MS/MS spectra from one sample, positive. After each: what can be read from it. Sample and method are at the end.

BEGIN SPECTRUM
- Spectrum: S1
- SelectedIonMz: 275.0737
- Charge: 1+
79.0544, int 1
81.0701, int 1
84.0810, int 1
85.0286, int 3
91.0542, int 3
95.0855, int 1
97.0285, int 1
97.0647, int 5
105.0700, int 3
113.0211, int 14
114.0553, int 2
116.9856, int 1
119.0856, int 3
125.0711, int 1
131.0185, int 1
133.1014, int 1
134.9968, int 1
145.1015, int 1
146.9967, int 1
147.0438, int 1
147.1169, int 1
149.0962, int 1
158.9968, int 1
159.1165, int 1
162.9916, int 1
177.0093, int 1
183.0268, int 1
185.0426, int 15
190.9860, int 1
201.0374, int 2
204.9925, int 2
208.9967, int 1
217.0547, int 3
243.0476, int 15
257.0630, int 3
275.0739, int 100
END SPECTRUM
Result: Likely formula C9H16O8 ([M+Na]+, ion C9H16NaO8+). RT 153 s.
Fragment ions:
  m/z 275.0739 precursor
  m/z 257.0630 C9H14NaO7+ (H2O lost)
  m/z 243.0476 C8H12NaO7+ (CH4O lost)
  m/z 201.0374 C6H10NaO6+ (C3H6O2 lost)
  m/z 185.0426 C6H10NaO5+ (C3H6O3 lost)
  m/z 183.0268 C6H8NaO5+ (C3H8O3 lost)
  m/z 147.0438 C9H7O2+
  m/z 113.0211 C3H6NaO3+
  m/z 105.0700 C8H9+
  m/z 97.0647 C6H9O+
  m/z 97.0285 C5H5O2+
  m/z 95.0855 C7H11+
  m/z 91.0542 C7H7+
  m/z 85.0286 C4H5O2+
  m/z 81.0701 C6H9+
  m/z 79.0544 C6H7+

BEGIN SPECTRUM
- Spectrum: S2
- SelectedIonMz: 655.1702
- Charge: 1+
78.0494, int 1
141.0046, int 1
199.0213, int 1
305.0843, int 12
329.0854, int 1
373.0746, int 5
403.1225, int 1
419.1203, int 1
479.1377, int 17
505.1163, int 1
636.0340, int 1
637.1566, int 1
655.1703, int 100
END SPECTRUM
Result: Likely formula C23H36O20 ([M+Na]+, ion C23H36NaO20+). Class: Organooxygen compounds. RT 172 s.
Fragment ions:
  m/z 655.1703 precursor
  m/z 637.1566 C23H34NaO19+ (H2O lost)
  m/z 505.1163 C18H26NaO15+
  m/z 479.1377 C17H28NaO14+
  m/z 419.1203 C17H23O12+
  m/z 373.0746 C13H18NaO11+
  m/z 329.0854 C12H18NaO9+
  m/z 305.0843 C10H18NaO9+
  m/z 199.0213 C6H8NaO6+

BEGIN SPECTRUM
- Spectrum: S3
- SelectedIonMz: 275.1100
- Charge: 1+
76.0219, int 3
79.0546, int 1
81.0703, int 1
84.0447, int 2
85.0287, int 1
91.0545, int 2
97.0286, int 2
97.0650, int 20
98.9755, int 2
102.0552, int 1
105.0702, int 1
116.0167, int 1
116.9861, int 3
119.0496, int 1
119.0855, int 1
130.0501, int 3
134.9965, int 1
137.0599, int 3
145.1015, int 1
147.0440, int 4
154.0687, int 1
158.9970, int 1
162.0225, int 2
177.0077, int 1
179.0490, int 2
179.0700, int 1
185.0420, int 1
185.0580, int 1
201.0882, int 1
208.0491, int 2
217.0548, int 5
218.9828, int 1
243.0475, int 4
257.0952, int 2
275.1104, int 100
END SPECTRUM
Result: Likely formula C10H20O7 ([M+Na]+, ion C10H20NaO7+). Another ion of the same compound would help confirm this. RT 181 s.
Fragment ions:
  m/z 275.1104 precursor
  m/z 147.0440 C9H7O2+
  m/z 137.0599 C8H9O2+
  m/z 119.0496 C8H7O+
  m/z 105.0702 C8H9+
  m/z 97.0650 C6H9O+
  m/z 97.0286 C5H5O2+
  m/z 91.0545 C7H7+
  m/z 85.0287 C4H5O2+
  m/z 79.0546 C6H7+

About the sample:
Species named by the depositors: Solanum lycopersicum
Mass spectrometer: Q Exactive
Study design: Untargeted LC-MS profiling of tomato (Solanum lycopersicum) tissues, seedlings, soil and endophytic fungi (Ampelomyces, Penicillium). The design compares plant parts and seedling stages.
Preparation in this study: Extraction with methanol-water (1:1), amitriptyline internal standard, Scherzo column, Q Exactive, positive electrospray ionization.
Sample metadata: method: Scherzo column, positive ESI, Q Exactive; extract: methanol-water (1:1); material: soil
Study: Tomato Endophyte Positive Mode
Repository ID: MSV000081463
